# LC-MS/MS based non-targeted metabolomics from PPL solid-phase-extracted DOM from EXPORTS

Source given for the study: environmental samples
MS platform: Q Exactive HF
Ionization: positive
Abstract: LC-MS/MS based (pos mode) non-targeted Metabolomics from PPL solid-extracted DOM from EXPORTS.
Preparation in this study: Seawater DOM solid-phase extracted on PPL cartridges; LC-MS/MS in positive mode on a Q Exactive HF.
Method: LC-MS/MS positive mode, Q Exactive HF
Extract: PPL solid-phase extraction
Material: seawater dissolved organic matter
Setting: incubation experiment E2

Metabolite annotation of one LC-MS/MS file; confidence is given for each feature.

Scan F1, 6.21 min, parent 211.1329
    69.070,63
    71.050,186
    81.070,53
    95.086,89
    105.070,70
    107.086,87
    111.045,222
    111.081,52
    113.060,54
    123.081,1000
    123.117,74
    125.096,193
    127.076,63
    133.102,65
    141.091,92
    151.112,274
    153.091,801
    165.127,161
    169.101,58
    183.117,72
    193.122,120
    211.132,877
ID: No confident match or formula.

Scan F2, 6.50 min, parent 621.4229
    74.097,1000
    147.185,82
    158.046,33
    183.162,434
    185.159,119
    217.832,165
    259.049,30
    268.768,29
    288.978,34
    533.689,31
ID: Unassigned.

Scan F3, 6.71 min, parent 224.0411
    55.019,68 = C3H3O+
    76.022,25
    79.962,11
    87.045,1000 = C4H7O2+
    88.022,883 = C3H6NS+
    104.017,27
    119.994,320 = C3H6NS2+
    132.959,12
    138.004,610 = C3H8NOS2+ loss of C4H6O2
    155.975,66
    156.983,20
    159.948,14
    177.957,30
    192.016,24
    200.973,37
    222.155,20
    224.041,161 = C7H14NO3S2+ precursor
ID: C7H14NO3S2+; most likely C7H13NO3S2 as [M+H]+. No structure assigned.

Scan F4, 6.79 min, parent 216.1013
    79.006,57
    90.914,22
    92.904,25
    96.056,92 = C4H6N3+
    104.001,71
    114.092,118
    132.033,57 = C4H7ClN3+ loss of C4H8N2
    133.930,44
    146.022,43
    151.940,73
    171.056,39
    174.054,870 = C5H9ClN5+ loss of C3H6
    179.896,22
    202.807,25
    216.101,1000 = C8H15ClN5+ precursor
ID: Level 2: Atrazine | C8H14ClN5 | [M+H]+ | c1(NC(C)C)nc(Cl)nc(NCC)n1

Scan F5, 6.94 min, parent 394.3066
    57.071,38
    74.097,563 = C4H12N+
    84.081,377 = C5H10N+
    96.081,19
    99.014,19
    113.108,33
    114.092,1000 = C6H12NO+
    115.076,28
    121.065,25
    137.061,22
    180.138,24
    197.165,60 = C11H21N2O+
    198.149,21
    215.143,24
    227.175,20
    228.160,61 = C12H22NO3+
    233.156,20
    293.220,22
    311.233,31
ID: Level 4: C22H39N3O3 | [M+H]+.

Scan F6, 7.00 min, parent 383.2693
    53.037,21
    57.070,27
    74.097,126 = C4H12N+
    93.070,24
    109.065,24
    114.092,27
    119.050,335 = C8H7O+
    119.085,37
    160.048,29
    171.115,25
    192.138,1000 = C12H18NO+
    205.048,24
    293.032,28
ID: The ion is C24H35N2O2+.

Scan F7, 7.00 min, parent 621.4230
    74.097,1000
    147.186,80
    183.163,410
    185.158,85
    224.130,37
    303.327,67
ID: Not annotated.

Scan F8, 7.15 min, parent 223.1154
    73.065,76 = C4H9O+
    105.071,29
    107.086,71 = C8H11+
    109.101,58 = C8H13+
    119.086,28
    121.101,39
    123.080,64 = C8H11O+
    145.101,31
    148.034,55
    151.058,176 = C9H11S+ loss of C4H8O
    157.101,103 = C12H13+ loss of CH6OS
    159.118,29
    162.050,81
    163.058,1000 = C10H11S+ loss of C3H8O
    163.112,51 = C11H15O+ loss of C2H4S
    172.125,461 = C13H16+•
    176.066,156 = C11H12S+•
    177.073,731 = C11H13S+ loss of C2H6O
    205.085,49
    205.104,172 = C13H17S+ loss of H2O
    205.158,42
    223.115,459 = C13H19OS+ precursor
ID: The ion is C13H19OS+.

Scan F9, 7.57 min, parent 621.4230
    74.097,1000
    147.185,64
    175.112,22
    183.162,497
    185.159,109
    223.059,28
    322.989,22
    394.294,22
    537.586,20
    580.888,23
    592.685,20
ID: No annotation.

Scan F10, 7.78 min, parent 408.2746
    56.078,40
    57.071,110 = C4H9+
    73.879,42
    74.097,1000 = C4H12N+
    128.951,52
    170.817,45
    396.082,43
ID: The ion is C23H38NO5+.
Possible structures for C23H34O5 [M+NH4]+ (probability): Mevastatin, CCC(C)C(=O)OC1CCC=C2C=CC(C)C(CCC3CC(O)CC(=O)O3)C21: 0.26; not listed: 0.74

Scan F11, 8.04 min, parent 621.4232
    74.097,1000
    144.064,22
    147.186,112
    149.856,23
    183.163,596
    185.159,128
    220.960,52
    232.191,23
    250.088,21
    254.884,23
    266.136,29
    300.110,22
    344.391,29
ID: Unknown.

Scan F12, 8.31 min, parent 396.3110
    57.070,123 = C4H9+
    74.097,1000 = C4H12N+
    149.910,65
    218.974,177
ID: The ion is C23H42NO4+.
Possible structures for C23H38O4 [M+NH4]+ (probability): CCCCCCCCCCCCCCCCC1=C(O)C(=O)C=C(OC)C1=O: 0.08; 2-(Heptadecyl)-3,6-dihydroxy-1,4-benzoquinone, CCCCCCCCCCCCCCCCCC1=C(O)C(=O)C=C(O)C1=O: 0.05; hexadecyl 3,4-dihydroxybenzoate, CCCCCCCCCCCCCCCCOC(=O)c1ccc(O)c(O)c1: 0.03; not listed: 0.84

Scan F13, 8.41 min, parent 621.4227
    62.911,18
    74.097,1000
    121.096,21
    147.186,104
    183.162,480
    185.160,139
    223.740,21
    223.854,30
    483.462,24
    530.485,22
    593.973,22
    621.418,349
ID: Unknown.

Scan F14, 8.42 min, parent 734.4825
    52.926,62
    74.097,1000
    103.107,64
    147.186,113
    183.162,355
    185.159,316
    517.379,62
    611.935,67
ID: Not annotated.

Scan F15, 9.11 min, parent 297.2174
    69.070,76 = C5H9+
    81.070,37 = C6H9+
    82.066,51 = C5H8N+
    84.081,40 = C5H10N+
    95.086,31 = C7H11+
    96.081,31 = C6H10N+
    98.097,71 = C6H12N+
    107.086,27 = C8H11+
    116.107,86 = C6H14NO+
    119.050,22 = C8H7O+
    121.102,27 = C9H13+
    138.128,250 = C9H16N+
    142.086,142 = C7H12NO2+
    150.128,42 = C10H16N+
    154.123,45 = C9H16NO+
    168.139,53 = C10H18NO+
    181.102,23
    198.150,36 = C11H20NO2+ loss of C5H9NO
    241.191,28 = C13H25N2O2+ loss of C3H4O
    267.207,293 = C15H27N2O2+ loss of CH2O
    279.208,41 = C16H27N2O2+ loss of H2O
    297.218,1000 = C16H29N2O3+ precursor
ID: The ion is C16H29N2O3+.

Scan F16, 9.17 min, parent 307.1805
    153.070,21
    155.085,12
    181.065,1000 = C13H9O+
    198.091,175 = C13H12NO+
    222.054,11
    223.058,12
    238.123,53 = C16H16NO+ loss of C4H7N
    307.180,100 = C20H23N2O+ precursor
ID: The ion is C20H23N2O+.

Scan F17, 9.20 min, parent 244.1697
    57.071,171 = C4H9+
    67.055,72 = C5H7+
    72.081,18
    74.097,34 = C4H12N+
    84.045,32 = C4H6NO+
    91.055,542 = C7H7+
    100.076,17
    105.070,24
    106.066,19
    110.060,55 = C6H8NO+
    114.092,22
    115.055,26
    117.070,25
    128.062,108 = C10H8+•
    129.070,87 = C10H9+
    143.086,706 = C11H11+
    145.102,62 = C11H13+ loss of C5H9NO
    153.070,23
    171.081,107 = C12H11O+ loss of C4H11N
    188.107,93
    220.046,37
    244.170,1000 = C16H22NO+ precursor
ID: The ion is C16H22NO+.

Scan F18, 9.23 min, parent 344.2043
    57.070,101 = C4H9+
    74.097,1000 = C4H12N+
    109.099,41
    111.027,287 = C6H7S+
    139.021,502 = C7H7OS+
    155.912,36
    303.331,47
ID: Level 4: C21H29NOS | [M+H]+.

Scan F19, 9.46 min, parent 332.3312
    58.066,416 = C3H8N+
    58.926,15
    61.940,16
    91.055,1000 = C7H7+
    99.135,15
    105.034,42
    119.086,45 = C9H11+
    223.010,28
    240.269,418 = C16H34N+ loss of C7H8
    332.331,995 = C23H42N+ precursor
ID: The ion is C23H42N+.

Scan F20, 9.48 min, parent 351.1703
    50.953,51
    51.062,62
    74.097,66 = C4H12N+
    81.070,58 = C6H9+
    95.086,62 = C7H11+
    109.101,62 = C8H13+
    153.071,76 = C12H9+
    181.065,1000 = C13H9O+
    233.908,53
ID: The ion is C21H23N2O3+.

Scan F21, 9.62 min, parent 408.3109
    57.071,115 = C4H9+
    74.097,1000 = C4H12N+
    86.122,47
    90.975,51
    95.086,57 = C7H11+
    219.014,212
    310.714,48
    358.667,51
ID: The ion is C24H42NO4+.

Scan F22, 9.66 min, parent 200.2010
    50.049,11
    50.052,5
    55.055,7
    57.071,91 = C4H9+
    69.071,15 = C5H9+
    71.050,9
    71.086,42 = C5H11+
    74.061,60 = C3H8NO+
    81.070,6
    83.086,15 = C6H11+
    85.102,12 = C6H13+
    86.061,7
    88.076,227 = C4H10NO+
    95.086,8
    97.102,9 = C7H13+
    100.076,11 = C5H10NO+
    102.092,125 = C5H12NO+ loss of C7H14
    116.107,40 = C6H14NO+ loss of C6H12
    130.123,13 = C7H16NO+ loss of C5H10
    144.139,6
    200.201,1000 = C12H26NO+ precursor
ID: The ion is C12H26NO+. Class: Fatty Acyls.

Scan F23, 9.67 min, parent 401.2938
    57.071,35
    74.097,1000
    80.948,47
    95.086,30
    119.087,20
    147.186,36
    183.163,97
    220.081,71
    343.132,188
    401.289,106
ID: Unknown.

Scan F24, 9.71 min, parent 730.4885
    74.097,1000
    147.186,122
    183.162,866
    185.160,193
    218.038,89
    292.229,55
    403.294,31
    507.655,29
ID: Unknown.

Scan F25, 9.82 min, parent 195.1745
    57.071,353 = C4H9+
    69.034,11
    81.070,13
    83.050,34
    89.060,17
    93.070,13
    95.050,38
    95.086,21
    107.086,17
    109.102,12
    121.101,17
    136.047,12
    139.112,1000 = C9H15O+ loss of C4H8
    167.071,26
    195.175,457 = C13H23O+ precursor
ID: The ion is C13H23O+.
